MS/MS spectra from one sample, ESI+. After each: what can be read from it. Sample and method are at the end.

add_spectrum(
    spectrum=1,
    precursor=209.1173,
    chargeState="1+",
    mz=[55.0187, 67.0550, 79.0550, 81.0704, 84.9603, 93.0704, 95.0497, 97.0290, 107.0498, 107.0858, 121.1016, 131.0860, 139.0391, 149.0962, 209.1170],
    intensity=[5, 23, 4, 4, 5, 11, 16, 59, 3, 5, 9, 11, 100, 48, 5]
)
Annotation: Ion formula C12H17O3+; adduct and structure open. RT 403 s.

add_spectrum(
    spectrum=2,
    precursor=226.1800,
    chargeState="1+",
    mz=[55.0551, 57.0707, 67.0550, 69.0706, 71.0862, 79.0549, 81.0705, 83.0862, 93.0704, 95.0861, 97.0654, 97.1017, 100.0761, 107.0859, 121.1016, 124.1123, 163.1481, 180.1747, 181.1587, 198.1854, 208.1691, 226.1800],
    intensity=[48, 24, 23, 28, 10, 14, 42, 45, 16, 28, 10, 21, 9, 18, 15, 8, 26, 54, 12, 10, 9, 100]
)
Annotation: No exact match. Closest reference: FA 13:1;O2 ([M+H-H2O]+ 227.1642), shifted by -0.9840 (+HN -O). (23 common, 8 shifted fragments) Ion formula C13H24NO2+. Suggests O replaced by NH (such as acid to amide). The scaffold is a hypothesis. RT 385 s.

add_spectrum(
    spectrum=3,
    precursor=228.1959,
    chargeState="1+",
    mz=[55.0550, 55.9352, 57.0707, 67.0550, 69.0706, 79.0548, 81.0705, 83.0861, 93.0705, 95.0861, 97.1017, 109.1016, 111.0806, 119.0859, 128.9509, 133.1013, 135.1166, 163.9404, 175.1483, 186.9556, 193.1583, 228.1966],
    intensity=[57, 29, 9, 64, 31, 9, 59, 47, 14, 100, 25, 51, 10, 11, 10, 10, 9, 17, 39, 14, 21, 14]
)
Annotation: Ion formula C13H26NO2+; adduct and structure open. RT 433 s.

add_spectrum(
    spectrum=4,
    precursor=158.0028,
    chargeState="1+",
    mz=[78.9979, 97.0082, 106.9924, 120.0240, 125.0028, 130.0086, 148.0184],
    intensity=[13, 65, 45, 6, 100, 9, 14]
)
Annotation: Unassigned. RT 365 s.

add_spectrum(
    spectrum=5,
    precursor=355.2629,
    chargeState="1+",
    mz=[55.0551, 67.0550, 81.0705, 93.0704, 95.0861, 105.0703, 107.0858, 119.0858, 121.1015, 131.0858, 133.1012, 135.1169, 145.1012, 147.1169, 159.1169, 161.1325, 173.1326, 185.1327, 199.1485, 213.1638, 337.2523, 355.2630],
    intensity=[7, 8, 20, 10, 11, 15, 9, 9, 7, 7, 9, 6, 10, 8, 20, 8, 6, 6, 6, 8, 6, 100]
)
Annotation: Ion formula C24H35O2+; adduct and structure open. Class: Steroids and steroid derivatives. May be an in-source fragment. RT 384 s.

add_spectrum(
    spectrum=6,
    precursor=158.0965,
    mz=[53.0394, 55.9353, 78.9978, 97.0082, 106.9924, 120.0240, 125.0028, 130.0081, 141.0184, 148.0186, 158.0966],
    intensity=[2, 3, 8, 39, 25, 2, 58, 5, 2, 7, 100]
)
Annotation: Unknown. RT 354 s.

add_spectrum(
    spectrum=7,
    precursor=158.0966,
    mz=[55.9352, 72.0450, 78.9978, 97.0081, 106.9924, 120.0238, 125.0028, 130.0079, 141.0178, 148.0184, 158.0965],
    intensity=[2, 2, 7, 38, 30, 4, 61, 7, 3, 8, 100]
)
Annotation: No annotation. RT 427 s.

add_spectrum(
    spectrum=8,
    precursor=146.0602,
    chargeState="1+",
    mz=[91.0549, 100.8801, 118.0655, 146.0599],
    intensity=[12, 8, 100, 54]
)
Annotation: Ion formula C9H8NO+; adduct and structure open. RT 346 s.

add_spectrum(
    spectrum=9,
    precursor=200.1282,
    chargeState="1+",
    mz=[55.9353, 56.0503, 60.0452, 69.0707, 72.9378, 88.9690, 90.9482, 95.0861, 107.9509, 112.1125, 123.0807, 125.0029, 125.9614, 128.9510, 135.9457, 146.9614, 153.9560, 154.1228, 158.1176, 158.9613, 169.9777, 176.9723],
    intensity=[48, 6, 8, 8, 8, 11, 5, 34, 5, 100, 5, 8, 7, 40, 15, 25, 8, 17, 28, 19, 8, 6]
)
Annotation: Ion formula C10H18NO3+; adduct and structure open. RT 341 s.
Possible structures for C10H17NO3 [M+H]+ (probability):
  CCCC=CCC(NC(C)=O)C(=O)O (in silico) (15%)
  2-acetamido-6-methylhept-5-enoic acid, CC(=O)NC(CCC=C(C)C)C(=O)O (5%)
  something else (80%)

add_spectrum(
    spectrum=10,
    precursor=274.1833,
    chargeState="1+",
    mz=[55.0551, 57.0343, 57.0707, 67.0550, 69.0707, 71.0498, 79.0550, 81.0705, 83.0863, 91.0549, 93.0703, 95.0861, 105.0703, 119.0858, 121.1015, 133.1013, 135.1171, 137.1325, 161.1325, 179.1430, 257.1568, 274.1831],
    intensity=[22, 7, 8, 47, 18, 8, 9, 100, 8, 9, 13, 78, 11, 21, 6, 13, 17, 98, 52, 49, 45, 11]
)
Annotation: Ion formula C14H28NO2S+; adduct and structure open. RT 364 s.

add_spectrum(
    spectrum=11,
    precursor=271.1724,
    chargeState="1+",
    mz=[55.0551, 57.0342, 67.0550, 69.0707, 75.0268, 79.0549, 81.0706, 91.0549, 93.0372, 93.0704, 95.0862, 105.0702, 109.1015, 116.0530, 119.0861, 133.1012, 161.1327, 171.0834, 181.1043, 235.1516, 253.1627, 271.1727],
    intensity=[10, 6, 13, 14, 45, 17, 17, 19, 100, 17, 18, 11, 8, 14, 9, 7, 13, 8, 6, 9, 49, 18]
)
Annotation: Level 4: C15H27O2S+. RT 345 s.

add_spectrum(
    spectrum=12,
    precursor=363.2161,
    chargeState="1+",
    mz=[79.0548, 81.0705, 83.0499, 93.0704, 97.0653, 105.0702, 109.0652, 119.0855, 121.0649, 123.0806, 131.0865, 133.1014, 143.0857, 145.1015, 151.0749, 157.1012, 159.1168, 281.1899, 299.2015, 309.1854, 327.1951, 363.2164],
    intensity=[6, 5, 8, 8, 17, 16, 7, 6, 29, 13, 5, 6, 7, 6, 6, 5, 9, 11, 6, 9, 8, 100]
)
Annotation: Ion C21H31O5+, likely [M+H]+ of C21H30O5; structure open. Class: Steroids and steroid derivatives. RT 365 s.
Possible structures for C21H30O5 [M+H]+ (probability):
  Hydrocortisone, CC12CCC(=O)C=C1CCC1C2C(O)CC2(C)C1CCC2(O)C(=O)CO (13%)
  6-Hydroxycorticosterone, CC12CCC(=O)C=C1C(O)CC1C2C(O)CC2(C)C(C(=O)CO)CCC12 (7%)
  CC12CCC(=O)C=C1CCC1C2C(O)CC2(C=O)C(C(O)CO)CCC12 (6%)
  CC12CCC(=O)C=C1CCC1C2C(O)CC2(C)C(C(=O)C(O)O)CCC12 (5%)
  something else (69%)

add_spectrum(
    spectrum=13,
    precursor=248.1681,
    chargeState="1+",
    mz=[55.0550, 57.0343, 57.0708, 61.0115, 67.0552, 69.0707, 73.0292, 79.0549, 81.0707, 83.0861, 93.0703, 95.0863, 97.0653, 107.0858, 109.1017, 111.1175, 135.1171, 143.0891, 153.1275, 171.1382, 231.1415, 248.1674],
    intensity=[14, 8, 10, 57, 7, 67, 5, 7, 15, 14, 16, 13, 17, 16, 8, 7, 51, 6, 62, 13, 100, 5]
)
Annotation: Ion formula C12H26NO2S+; adduct and structure open. RT 342 s.

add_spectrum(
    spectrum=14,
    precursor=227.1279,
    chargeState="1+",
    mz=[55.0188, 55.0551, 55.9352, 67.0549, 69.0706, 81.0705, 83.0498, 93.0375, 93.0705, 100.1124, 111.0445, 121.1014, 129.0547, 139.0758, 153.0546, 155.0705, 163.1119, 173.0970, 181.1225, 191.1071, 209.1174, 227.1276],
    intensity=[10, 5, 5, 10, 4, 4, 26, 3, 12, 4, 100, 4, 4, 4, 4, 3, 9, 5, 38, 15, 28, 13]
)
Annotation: Ion C12H19O4+, likely [M+H]+ of C12H18O4; structure open. RT 352 s.

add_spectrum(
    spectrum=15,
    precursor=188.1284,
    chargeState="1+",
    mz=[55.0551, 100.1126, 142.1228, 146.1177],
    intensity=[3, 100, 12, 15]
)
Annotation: Ion C9H18NO3+, likely [M+H]+ of C9H17NO3; structure open. Class: Carboxylic acids and derivatives. RT 336 s.
Possible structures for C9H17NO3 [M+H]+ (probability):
  2-acetamidoheptanoic acid, CCCCCC(NC(C)=O)C(=O)O (32%)
  something else (68%)

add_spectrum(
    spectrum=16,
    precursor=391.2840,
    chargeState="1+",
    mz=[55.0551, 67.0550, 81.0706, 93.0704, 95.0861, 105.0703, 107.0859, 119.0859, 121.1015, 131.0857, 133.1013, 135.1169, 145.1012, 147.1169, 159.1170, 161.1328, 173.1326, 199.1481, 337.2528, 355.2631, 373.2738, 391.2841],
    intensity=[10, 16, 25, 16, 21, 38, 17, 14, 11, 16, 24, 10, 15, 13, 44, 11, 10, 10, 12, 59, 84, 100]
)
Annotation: Ion formula C24H39O4+; adduct and structure open. Class: Steroids and steroid derivatives. RT 404 s.

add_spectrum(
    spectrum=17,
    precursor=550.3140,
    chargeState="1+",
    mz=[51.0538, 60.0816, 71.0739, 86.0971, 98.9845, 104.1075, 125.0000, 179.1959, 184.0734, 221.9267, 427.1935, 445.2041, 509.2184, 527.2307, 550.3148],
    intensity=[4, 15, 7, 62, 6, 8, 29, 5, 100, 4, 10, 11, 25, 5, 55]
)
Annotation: Ion formula C26H49NO9P+; adduct and structure open. RT 406 s.

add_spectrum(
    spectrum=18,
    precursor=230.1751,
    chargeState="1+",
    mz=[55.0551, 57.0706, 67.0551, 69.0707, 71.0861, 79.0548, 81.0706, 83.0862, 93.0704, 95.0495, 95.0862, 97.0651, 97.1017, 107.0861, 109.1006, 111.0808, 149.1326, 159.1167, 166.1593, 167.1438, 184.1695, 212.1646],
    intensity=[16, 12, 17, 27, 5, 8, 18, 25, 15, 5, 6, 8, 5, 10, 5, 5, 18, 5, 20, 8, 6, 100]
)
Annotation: Ion C12H24NO3+, likely [M+H]+ of C12H23NO3; structure open. RT 358 s.

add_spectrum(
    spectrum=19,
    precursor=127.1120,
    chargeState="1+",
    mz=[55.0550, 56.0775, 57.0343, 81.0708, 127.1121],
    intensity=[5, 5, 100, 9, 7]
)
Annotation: Ion formula C8H15O+; adduct and structure open. RT 338 s.

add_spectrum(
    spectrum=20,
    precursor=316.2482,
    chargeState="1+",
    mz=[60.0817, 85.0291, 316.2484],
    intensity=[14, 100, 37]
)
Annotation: acylcarnitine; CAR 10:0; C17H33NO4; [M+H]+. RT 378 s.

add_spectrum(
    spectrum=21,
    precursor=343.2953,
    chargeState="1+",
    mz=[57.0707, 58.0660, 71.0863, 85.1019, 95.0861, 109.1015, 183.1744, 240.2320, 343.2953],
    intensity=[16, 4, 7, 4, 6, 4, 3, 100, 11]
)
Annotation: [M+H]+, C19H38N2O3, CCCCCCCCCCCC(=O)NCCC[N+](C)(C)CC(=O)[O-], Lauramidopropyl betaine [level 2] Chain isomers are possible. RT 435 s.

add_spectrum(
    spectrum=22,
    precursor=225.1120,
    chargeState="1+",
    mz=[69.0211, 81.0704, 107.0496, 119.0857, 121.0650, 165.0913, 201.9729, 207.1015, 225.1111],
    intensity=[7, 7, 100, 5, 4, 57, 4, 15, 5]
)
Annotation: Ion C12H17O4+, likely [M+H]+ of C12H16O4; structure open. RT 366 s.

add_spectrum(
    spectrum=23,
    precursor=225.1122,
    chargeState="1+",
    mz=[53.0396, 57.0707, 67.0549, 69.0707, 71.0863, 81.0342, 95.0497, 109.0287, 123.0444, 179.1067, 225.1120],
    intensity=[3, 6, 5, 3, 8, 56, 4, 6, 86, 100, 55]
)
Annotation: Ion C12H17O4+, likely [M+H]+ of C12H16O4; structure open. RT 424 s.

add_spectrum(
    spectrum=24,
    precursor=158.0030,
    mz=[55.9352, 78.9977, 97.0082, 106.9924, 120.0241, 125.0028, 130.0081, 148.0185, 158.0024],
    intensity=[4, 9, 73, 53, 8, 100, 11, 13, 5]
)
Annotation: Not annotated. RT 417 s.

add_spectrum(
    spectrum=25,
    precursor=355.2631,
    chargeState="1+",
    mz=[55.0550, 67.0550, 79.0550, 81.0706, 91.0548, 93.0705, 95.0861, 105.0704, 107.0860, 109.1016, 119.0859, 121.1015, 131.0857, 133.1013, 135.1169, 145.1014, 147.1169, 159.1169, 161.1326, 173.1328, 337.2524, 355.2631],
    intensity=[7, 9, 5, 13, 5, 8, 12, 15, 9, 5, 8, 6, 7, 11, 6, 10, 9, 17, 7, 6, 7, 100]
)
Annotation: Ion formula C24H35O2+; adduct and structure open. Class: Steroids and steroid derivatives. May be an in-source fragment. RT 405 s.

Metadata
Mass spectrometer: Q Exactive
Preparation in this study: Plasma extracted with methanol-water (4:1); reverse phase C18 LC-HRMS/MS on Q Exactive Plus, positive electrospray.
Method: C18 positive, Q Exactive Plus
Run type: pooled QC
Study: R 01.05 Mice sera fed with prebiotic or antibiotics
Tags: C57Bl/6, Mice, plasma
MassIVE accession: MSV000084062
